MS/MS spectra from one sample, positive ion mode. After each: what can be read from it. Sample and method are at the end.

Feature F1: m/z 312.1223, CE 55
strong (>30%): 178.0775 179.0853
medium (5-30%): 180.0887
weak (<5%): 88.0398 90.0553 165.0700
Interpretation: Ion formula C18H18NO4+; adduct and structure open. It comes off at 479 s.

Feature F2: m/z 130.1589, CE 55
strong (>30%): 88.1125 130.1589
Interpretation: Ion formula C8H20N+; adduct and structure open. Likely class: Organonitrogen compounds. It comes off at 476 s.

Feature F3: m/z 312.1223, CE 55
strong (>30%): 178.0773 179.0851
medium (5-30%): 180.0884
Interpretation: Ion formula C18H18NO4+; adduct and structure open. It comes off at 489 s.

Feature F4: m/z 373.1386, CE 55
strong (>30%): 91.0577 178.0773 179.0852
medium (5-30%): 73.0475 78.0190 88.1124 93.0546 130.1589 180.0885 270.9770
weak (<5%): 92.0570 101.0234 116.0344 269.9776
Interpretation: Fragments: 179.0852 C14H11+, 88.1124 C5H14N+. Likely formula C19H17NO6 ([M+NH4]+, ion C19H21N2O6+). Likely class: Fluorenes. It comes off at 475 s.
Chance of each structure for C19H17NO6 [M+NH4]+: O=C(O)CCC(=O)NOC(=O)OCC1c2ccccc2-c2ccccc21 (17%) | O=C(O)CCC(=O)ONC(=O)OCC1c2ccccc2-c2ccccc21 (in silico) (6%) | O=C(O)CCC(=O)NOC(=O)OCc1cccc2c1Cc1ccccc1-2 (3%) | not listed (74%)

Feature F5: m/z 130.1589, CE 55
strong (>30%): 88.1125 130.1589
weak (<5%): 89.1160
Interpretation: Ion formula C8H20N+; adduct and structure open. Likely class: Organonitrogen compounds. It comes off at 495 s.

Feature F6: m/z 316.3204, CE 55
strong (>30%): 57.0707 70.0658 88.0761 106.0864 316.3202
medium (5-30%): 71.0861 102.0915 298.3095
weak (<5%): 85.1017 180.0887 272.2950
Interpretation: Assigned ions: 71.0861 C5H11+, 57.0707 C4H9+. Ion formula C19H42NO2+; adduct and structure open. It comes off at 481 s.

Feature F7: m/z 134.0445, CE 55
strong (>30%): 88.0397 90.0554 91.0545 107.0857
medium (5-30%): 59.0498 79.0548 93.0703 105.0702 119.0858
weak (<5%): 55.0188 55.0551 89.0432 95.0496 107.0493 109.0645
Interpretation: Assigned ions: 90.0554 C3H8NO2+, 88.0397 C3H6NO2+, 59.0498 C3H7O+. Likely formula C4H7NO4 ([M+H]+, ion C4H8NO4+). Likely class: Carboxylic acids and derivatives. It comes off at 480 s.
Chance of each structure for C4H7NO4 [M+H]+: 2-[carboxy(methyl)amino]acetic acid, CN(CC(=O)O)C(=O)O (17%) | 2-(carboxyamino)propanoic acid, CC(NC(=O)O)C(=O)O (14%) | Aspartic acid, NC(CC(=O)O)C(=O)O (9%) | carboxy (2S)-2-aminopropanoate, CC(N)C(=O)OC(=O)O (6%) | Iminodiacetic acid, O=C(O)CNCC(=O)O (4%) | not listed (50%)

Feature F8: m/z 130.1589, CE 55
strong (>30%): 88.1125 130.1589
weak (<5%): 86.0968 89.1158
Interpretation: Ion formula C8H20N+; adduct and structure open. Likely class: Organonitrogen compounds. It comes off at 486 s.

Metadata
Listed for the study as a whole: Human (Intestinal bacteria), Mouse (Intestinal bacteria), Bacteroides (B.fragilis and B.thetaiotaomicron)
Instrument: Thermo Q-Exactive HF
Study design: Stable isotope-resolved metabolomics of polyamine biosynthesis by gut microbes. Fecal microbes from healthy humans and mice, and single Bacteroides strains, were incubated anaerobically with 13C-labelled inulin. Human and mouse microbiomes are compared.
Treatment: 13C-labelled inulin tracer
Method: Fmoc-derivatization-LC-HRMS
Material: microbial cells
Time: 24 h
Run details: sample source: mouse feces
Dataset: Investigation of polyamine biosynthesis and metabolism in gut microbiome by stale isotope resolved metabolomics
